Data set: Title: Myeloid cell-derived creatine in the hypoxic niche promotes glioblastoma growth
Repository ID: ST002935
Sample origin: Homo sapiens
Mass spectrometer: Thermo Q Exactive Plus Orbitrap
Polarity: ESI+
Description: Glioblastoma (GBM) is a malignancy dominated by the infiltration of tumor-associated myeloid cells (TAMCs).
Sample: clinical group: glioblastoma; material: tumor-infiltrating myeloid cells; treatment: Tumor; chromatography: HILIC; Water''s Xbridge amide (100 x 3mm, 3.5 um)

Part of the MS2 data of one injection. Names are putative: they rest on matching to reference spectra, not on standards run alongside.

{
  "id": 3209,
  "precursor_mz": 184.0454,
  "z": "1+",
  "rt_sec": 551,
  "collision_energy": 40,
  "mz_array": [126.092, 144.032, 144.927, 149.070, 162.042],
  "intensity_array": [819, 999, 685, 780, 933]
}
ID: No confident match or formula.

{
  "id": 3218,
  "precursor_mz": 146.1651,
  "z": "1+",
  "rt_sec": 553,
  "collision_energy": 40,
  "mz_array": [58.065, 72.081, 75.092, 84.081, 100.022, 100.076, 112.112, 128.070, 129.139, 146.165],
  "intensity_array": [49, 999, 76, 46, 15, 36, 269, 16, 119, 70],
  "annotation": ["C3H8N+ (C4H12N2 lost)", "C4H10N+ from *CCCCN", "C3H11N2+ (C4H9N lost)", "", "", "", "", "", "C7H17N2+ (NH3 lost)", "C7H20N3+ (precursor)"]
}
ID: Neutral formula C7H19N3 ([M+H]+); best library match spermidine, SMILES NCCCCNCCCN.

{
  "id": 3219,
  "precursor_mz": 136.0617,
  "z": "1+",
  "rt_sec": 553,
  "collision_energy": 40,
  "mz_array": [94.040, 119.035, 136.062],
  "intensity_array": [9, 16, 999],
  "annotation": ["C4H4N3+ (CH2N2 lost)", "C5H3N4+ (NH3 lost)", "C5H6N5+ (precursor)"]
}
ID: Composition C5H6N5+; not identified further.

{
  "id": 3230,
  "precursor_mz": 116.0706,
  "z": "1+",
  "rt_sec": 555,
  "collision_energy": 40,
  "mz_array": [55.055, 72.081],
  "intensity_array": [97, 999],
  "annotation": ["C4H7+ (CH3NO2 lost)", "C4H10N+ (CO2 lost)"]
}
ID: Composition C5H10NO2+; not identified further.

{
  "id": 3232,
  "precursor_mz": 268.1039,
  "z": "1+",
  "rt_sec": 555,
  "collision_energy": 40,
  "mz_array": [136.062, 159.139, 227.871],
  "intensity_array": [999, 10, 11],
  "annotation": ["C5H6N5+", "", ""]
}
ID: Composition C10H14N5O4+; not identified further.
Possible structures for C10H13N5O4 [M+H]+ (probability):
  2-(hydroxymethyl)-5-(2-imino-1H-purin-9-yl)oxolane-3,4-diol, N=c1nc2c(c[nH]1)ncn2C1OC(CO)C(O)C1O, p=13%
  Adenosine, Nc1ncnc2c1ncn2C1OC(CO)C(O)C1O, p=7%
  2-(6-aminopurin-9-yl)oxane-3,4,5-triol, Nc1ncnc2c1ncn2C1OCC(O)C(O)C1O, p=4%
  Nc1nncc2c1ncn2C1OC(CO)C(O)C1O, p=4%
  not listed, p=72%

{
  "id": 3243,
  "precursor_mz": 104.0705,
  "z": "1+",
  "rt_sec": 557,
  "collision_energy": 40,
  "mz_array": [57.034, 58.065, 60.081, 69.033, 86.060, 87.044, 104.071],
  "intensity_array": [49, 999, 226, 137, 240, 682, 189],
  "annotation": ["C3H5O+ (CH5NO lost)", "C3H8N+ (CH2O2 lost)", "C3H10N+ (CO2 lost)", "C4H5O+ (H2O + NH3 lost)", "C4H8NO+ (H2O lost)", "C4H7O2+ (NH3 lost)", "C4H10NO2+ (precursor)"]
}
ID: Composition C4H10NO2+; not identified further.

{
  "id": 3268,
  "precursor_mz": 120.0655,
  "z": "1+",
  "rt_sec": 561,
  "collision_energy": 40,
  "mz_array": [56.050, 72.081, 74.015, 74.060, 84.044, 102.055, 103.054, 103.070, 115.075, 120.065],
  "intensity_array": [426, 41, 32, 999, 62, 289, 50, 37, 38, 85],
  "annotation": ["C3H6N+ (CH2O2 + H2O lost)", "", "", "C3H8NO+ (CH2O2 lost)", "C4H6NO+ (2 H2O lost)", "C4H8NO2+ (H2O lost)", "", "", "", "C4H10NO3+ (precursor)"]
}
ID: C4H10NO3+; most likely C4H9NO3 as [M+H]+. No structure assigned. Likely class: Carboxylic acids and derivatives.
Possible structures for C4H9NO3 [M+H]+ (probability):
  threonine, CC(O)C(N)C(=O)O, p=16%
  not listed, p=84%

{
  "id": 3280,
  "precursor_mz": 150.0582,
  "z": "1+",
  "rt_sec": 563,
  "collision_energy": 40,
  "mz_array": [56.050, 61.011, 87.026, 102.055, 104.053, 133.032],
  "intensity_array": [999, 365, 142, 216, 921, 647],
  "annotation": ["C3H6N+ (C2H6O2S lost)", "C2H5S+ (C3H7NO2 lost)", "C4H7S+ (CH5NO2 lost)", "C4H8NO2+ (CH4S lost)", "C4H10NS+ (CH2O2 lost)", "C5H9O2S+ (NH3 lost)"]
}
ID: [M+H]+, C5H11NO2S, C(CC(N)C(=O)O)SC, Methionine [level 2]. Class: Organic acids and derivatives > Carboxylic acids and derivatives.

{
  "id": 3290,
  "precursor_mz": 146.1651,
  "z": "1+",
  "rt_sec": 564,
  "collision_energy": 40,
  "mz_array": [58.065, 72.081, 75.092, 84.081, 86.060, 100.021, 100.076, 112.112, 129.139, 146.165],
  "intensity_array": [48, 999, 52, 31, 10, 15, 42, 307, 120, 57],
  "annotation": ["C3H8N+ (C4H12N2 lost)", "C4H10N+ from *CCCCN", "C3H11N2+ (C4H9N lost)", "", "", "", "", "", "C7H17N2+ (NH3 lost)", "C7H20N3+ (precursor)"]
}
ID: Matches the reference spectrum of spermidine. Formula C7H19N3, ion [M+H]+, structure NCCCCNCCCN. No standard was run, so an isomer is possible.

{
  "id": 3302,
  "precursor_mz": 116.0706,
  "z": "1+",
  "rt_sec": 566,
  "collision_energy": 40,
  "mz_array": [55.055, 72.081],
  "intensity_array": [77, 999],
  "annotation": ["C4H7+ (CH3NO2 lost)", "C4H10N+ (CO2 lost)"]
}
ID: Composition C5H10NO2+; not identified further.

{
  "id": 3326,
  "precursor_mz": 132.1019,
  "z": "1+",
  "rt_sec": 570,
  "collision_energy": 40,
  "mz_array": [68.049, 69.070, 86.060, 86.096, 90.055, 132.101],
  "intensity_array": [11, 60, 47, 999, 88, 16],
  "annotation": ["", "C5H9+ (CH5NO2 lost)", "C4H8NO+ (C2H6O lost)", "C5H12N+ (CH2O2 lost)", "C3H8NO2+ (C3H6 lost)", "C6H14NO2+ (precursor)"]
}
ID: C6H14NO2+; most likely C6H13NO2 as [M+H]+. No structure assigned.
Possible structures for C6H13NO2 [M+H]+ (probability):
  Leucine, CC(C)CC(N)C(=O)O, p=33%
  Isoleucine, CCC(C)C(N)C(=O)O, p=6%
  not listed, p=61%

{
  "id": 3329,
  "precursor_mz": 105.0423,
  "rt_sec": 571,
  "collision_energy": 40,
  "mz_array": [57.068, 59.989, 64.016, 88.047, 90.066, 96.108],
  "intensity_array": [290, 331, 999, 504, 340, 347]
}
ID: Not annotated.

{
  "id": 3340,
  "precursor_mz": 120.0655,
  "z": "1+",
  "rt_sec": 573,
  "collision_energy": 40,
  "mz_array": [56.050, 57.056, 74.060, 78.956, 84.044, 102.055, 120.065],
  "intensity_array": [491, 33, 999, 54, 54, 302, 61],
  "annotation": ["C3H6N+ (CH2O2 + H2O lost)", "", "C3H8NO+ (CH2O2 lost)", "", "C4H6NO+ (2 H2O lost)", "C4H8NO2+ (H2O lost)", "C4H10NO3+ (precursor)"]
}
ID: C4H10NO3+; most likely C4H9NO3 as [M+H]+. No structure assigned. Likely class: Carboxylic acids and derivatives.
Possible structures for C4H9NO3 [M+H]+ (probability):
  threonine, CC(O)C(N)C(=O)O, p=16%
  not listed, p=84%

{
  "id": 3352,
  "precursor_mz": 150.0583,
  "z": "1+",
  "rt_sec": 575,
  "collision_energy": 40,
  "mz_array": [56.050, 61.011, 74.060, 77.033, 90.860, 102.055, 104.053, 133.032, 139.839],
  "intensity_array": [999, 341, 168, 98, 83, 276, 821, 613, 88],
  "annotation": ["C3H6N+ (C2H6O2S lost)", "C2H5S+ (C3H7NO2 lost)", "C3H8NO+ (C2H4OS lost)", "", "", "C4H8NO2+ (CH4S lost)", "C4H10NS+ (CH2O2 lost)", "C5H9O2S+ (NH3 lost)", ""]
}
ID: Neutral formula C5H11NO2S ([M+H]+); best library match Methionine, SMILES CSCCC(N)C(=O)O. Regioisomers cannot be ruled out by MS2.

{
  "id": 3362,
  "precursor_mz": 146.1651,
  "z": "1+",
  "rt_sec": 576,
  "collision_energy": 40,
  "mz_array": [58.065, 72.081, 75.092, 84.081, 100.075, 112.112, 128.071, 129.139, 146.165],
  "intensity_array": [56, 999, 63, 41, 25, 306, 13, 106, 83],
  "annotation": ["C3H8N+ (C4H12N2 lost)", "C4H10N+ from *CCCCN", "C3H11N2+ (C4H9N lost)", "", "", "", "", "C7H17N2+ (NH3 lost)", "C7H20N3+ (precursor)"]
}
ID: Neutral formula C7H19N3 ([M+H]+); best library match spermidine, SMILES NCCCCNCCCN. Stereochemistry is not determined.

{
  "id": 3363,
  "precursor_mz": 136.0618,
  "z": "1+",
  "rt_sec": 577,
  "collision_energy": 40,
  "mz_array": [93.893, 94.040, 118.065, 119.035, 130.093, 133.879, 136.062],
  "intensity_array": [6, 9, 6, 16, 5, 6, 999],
  "annotation": ["", "C4H4N3+ (CH2N2 lost)", "", "C5H3N4+ (NH3 lost)", "", "", "C5H6N5+ (precursor)"]
}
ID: Composition C5H6N5+; not identified further.

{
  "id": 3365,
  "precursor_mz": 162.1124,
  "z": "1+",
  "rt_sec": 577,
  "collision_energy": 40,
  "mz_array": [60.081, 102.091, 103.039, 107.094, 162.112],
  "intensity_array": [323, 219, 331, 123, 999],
  "annotation": ["C3H10N+", "C5H12NO+ (C2H4O2 lost)", "C4H7O3+ (C3H9N lost)", "", "C7H16NO3+ (precursor)"]
}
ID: Composition C7H16NO3+; not identified further.

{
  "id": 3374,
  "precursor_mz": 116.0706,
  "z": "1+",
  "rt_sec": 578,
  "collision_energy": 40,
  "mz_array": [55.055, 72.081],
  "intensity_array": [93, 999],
  "annotation": ["C4H7+ (CH3NO2 lost)", "C4H10N+ (CO2 lost)"]
}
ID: Composition C5H10NO2+; not identified further.

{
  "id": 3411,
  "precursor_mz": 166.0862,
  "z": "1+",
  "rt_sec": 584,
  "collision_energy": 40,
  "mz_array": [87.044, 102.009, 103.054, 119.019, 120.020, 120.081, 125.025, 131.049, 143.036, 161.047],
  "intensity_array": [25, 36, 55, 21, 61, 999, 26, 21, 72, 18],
  "annotation": ["", "", "C8H7+ (CH5NO2 lost)", "", "", "C8H10N+ phenylalanine immonium", "", "", "", ""]
}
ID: C9H11NO2, seen as [M+H]+; assigned to Phenylalanine, NC(Cc1ccccc1)C(=O)O. Likely class: Carboxylic acids and derivatives.
Possible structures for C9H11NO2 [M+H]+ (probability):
  Phenylalanine, NC(Cc1ccccc1)C(=O)O, p=91%
  not listed, p=9%

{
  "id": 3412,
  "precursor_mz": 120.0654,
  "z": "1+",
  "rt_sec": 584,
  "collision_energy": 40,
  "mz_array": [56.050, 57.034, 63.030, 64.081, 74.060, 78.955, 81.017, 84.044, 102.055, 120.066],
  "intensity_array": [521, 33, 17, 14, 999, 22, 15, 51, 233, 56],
  "annotation": ["C3H6N+ (CH2O2 + H2O lost)", "", "", "", "C3H8NO+ (CH2O2 lost)", "", "", "C4H6NO+ (2 H2O lost)", "C4H8NO2+ (H2O lost)", "C4H10NO3+ (precursor)"]
}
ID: C4H10NO3+; most likely C4H9NO3 as [M+H]+. No structure assigned. Likely class: Carboxylic acids and derivatives.
Possible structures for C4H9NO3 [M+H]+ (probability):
  threonine, CC(O)C(N)C(=O)O, p=16%
  not listed, p=84%

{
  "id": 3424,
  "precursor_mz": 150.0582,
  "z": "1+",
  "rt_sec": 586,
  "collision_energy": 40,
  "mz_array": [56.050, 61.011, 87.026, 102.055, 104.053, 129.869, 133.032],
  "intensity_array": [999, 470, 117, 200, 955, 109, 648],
  "annotation": ["C3H6N+ (C2H6O2S lost)", "C2H5S+ (C3H7NO2 lost)", "C4H7S+ (CH5NO2 lost)", "C4H8NO2+ (CH4S lost)", "C4H10NS+ (CH2O2 lost)", "", "C5H9O2S+ (NH3 lost)"]
}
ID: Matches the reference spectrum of Methionine. Formula C5H11NO2S, ion [M+H]+, structure CSCCC(N)C(=O)O. Isomers are not excluded. (Carboxylic acids and derivatives)

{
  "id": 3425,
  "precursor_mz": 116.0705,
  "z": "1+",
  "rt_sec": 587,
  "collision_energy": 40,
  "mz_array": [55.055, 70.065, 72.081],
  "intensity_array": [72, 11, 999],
  "annotation": ["C4H7+ (CH3NO2 lost)", "", "C4H10N+ (CO2 lost)"]
}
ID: Composition C5H10NO2+; not identified further.

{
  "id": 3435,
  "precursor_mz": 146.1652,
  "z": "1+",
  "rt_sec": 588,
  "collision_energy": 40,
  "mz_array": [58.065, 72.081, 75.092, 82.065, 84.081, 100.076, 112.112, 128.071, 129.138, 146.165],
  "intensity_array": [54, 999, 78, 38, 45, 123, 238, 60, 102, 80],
  "annotation": ["C3H8N+ (C4H12N2 lost)", "C4H10N+ from *CCCCN", "C3H11N2+ (C4H9N lost)", "", "", "", "", "", "C7H17N2+ (NH3 lost)", "C7H20N3+ (precursor)"]
}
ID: Level 2: spermidine | C7H19N3 | [M+H]+ | NCCCCNCCCN. Class: Organonitrogen compounds.

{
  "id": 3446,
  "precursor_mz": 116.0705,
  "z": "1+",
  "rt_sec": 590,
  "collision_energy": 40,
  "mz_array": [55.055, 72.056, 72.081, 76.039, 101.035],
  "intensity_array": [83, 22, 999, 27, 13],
  "annotation": ["C4H7+ (CH3NO2 lost)", "", "C4H10N+ (CO2 lost)", "", ""]
}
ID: Composition C5H10NO2+; not identified further.

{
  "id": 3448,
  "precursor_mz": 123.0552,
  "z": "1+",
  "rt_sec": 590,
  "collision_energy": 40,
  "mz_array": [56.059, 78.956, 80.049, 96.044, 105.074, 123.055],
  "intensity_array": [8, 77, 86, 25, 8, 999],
  "annotation": ["", "", "C5H6N+ (HNCO lost)", "C5H6NO+ (HCN lost)", "", "C6H7N2O+ (precursor)"]
}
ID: C6H7N2O+; most likely C6H6N2O as [M+H]+. No structure assigned.
Possible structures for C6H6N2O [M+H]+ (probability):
  Nicotinamide, NC(=O)c1cccnc1, p=30%
  Isonicotinamide, NC(=O)c1ccncc1, p=30%
  not listed, p=40%

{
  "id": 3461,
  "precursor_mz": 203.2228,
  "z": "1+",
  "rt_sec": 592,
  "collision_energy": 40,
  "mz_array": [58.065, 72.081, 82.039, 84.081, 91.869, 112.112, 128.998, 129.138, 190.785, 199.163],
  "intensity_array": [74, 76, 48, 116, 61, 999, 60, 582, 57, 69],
  "annotation": ["C3H8N+", "C4H10N+", "", "C5H10N+", "", "", "", "C7H17N2+ from *CCCCNCCCN", "", ""]
}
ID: Level 2: Spermine | C10H26N4 | [M+H]+ | NCCCNCCCCNCCCN Isomers are not excluded. Belongs to Organic nitrogen compounds > Organonitrogen compounds.

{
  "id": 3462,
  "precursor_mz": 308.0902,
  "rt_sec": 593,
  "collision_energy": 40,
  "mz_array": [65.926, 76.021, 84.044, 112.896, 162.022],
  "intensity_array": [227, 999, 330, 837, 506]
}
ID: Unassigned.

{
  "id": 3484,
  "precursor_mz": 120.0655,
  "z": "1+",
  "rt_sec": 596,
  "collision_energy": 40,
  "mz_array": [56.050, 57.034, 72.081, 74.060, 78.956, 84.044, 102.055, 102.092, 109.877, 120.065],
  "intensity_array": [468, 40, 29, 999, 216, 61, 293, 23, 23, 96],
  "annotation": ["C3H6N+ (CH2O2 + H2O lost)", "C3H5O+ (CH5NO2 lost)", "", "C3H8NO+ (CH2O2 lost)", "", "C4H6NO+ (2 H2O lost)", "C4H8NO2+ (H2O lost)", "", "", "C4H10NO3+ (precursor)"]
}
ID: C4H10NO3+; most likely C4H9NO3 as [M+H]+. No structure assigned. Likely class: Carboxylic acids and derivatives.
Possible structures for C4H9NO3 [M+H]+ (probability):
  threonine, CC(O)C(N)C(=O)O, p=16%
  not listed, p=84%

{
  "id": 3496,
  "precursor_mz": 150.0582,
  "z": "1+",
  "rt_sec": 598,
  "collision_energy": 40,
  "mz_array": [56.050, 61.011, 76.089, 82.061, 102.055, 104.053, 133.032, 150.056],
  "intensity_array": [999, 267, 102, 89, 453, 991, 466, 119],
  "annotation": ["C3H6N+ (C2H6O2S lost)", "C2H5S+ (C3H7NO2 lost)", "", "", "C4H8NO2+ (CH4S lost)", "C4H10NS+ (CH2O2 lost)", "C5H9O2S+ (NH3 lost)", ""]
}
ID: Putatively Methionine (C5H11NO2S, [M+H]+): CSCCC(N)C(=O)O A positional isomer or stereoisomer could give the same spectrum. Compound class: Organic acids and derivatives > Carboxylic acids and derivatives.

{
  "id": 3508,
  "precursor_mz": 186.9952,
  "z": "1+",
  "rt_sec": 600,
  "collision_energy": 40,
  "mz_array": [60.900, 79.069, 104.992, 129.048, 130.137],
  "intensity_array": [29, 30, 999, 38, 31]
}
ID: Unassigned.

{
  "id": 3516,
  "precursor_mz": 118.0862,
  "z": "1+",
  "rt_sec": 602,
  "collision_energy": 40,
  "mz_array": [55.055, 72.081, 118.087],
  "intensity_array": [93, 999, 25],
  "annotation": ["C4H7+ (CH5NO2 lost)", "C4H10N+ (CH2O2 lost)", "C5H12NO2+ (precursor)"]
}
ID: Composition C5H12NO2+; not identified further. Likely class: Carboxylic acids and derivatives.

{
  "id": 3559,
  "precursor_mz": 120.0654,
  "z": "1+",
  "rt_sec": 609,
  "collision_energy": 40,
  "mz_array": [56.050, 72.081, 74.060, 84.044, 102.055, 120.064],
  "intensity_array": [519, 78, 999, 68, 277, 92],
  "annotation": ["C3H6N+ (CH2O2 + H2O lost)", "", "C3H8NO+ (CH2O2 lost)", "C4H6NO+ (2 H2O lost)", "C4H8NO2+ (H2O lost)", "C4H10NO3+ (precursor)"]
}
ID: C4H10NO3+; most likely C4H9NO3 as [M+H]+. No structure assigned.
Possible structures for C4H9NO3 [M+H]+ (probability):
  threonine, CC(O)C(N)C(=O)O, p=16%
  not listed, p=84%

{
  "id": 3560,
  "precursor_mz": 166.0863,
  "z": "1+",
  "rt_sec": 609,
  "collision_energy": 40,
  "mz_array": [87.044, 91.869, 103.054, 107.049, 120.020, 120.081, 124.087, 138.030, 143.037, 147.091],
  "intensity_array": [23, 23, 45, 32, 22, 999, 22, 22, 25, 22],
  "annotation": ["", "", "C8H7+ (CH5NO2 lost)", "", "", "C8H10N+ phenylalanine immonium", "", "", "", ""]
}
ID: C9H11NO2, seen as [M+H]+; assigned to Phenylalanine, NC(Cc1ccccc1)C(=O)O.
Possible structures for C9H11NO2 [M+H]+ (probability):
  Phenylalanine, NC(Cc1ccccc1)C(=O)O, p=93%
  not listed, p=7%

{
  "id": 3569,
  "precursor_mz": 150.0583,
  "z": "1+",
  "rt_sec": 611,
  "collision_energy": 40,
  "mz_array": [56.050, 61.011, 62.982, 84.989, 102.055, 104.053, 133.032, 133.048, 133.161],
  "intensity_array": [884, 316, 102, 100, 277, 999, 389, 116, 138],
  "annotation": ["C3H6N+ (C2H6O2S lost)", "C2H5S+ (C3H7NO2 lost)", "", "", "C4H8NO2+ (CH4S lost)", "C4H10NS+ (CH2O2 lost)", "C5H9O2S+ (NH3 lost)", "", ""]
}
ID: Neutral formula C5H11NO2S ([M+H]+); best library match Methionine, SMILES CSCCC(N)C(=O)O. Compound class: Carboxylic acids and derivatives.

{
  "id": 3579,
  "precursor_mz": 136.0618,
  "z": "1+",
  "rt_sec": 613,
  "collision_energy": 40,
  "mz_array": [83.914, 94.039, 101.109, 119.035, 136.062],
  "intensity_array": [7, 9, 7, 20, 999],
  "annotation": ["", "C4H4N3+ (CH2N2 lost)", "", "C5H3N4+ (NH3 lost)", "C5H6N5+ (precursor)"]
}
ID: Composition C5H6N5+; not identified further. Likely class: Imidazopyrimidines.

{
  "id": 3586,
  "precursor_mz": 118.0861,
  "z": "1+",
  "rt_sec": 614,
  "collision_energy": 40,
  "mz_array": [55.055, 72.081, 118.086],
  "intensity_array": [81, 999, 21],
  "annotation": ["C4H7+ (CH5NO2 lost)", "C4H10N+ (CH2O2 lost)", "C5H12NO2+ (precursor)"]
}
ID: Composition C5H12NO2+; not identified further. Likely class: Carboxylic acids and derivatives.

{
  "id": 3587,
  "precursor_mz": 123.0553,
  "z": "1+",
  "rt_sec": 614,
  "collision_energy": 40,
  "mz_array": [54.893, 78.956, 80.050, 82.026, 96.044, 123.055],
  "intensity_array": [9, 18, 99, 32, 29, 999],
  "annotation": ["", "", "C5H6N+ (HNCO lost)", "", "C5H6NO+ (HCN lost)", "C6H7N2O+ (precursor)"]
}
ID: Composition C6H7N2O+; not identified further.

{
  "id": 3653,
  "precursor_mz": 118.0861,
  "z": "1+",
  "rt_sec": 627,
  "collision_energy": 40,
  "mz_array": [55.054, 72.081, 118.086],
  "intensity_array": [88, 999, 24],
  "annotation": ["C4H7+ (CH5NO2 lost)", "C4H10N+ (CH2O2 lost)", "C5H12NO2+ (precursor)"]
}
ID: Composition C5H12NO2+; not identified further.
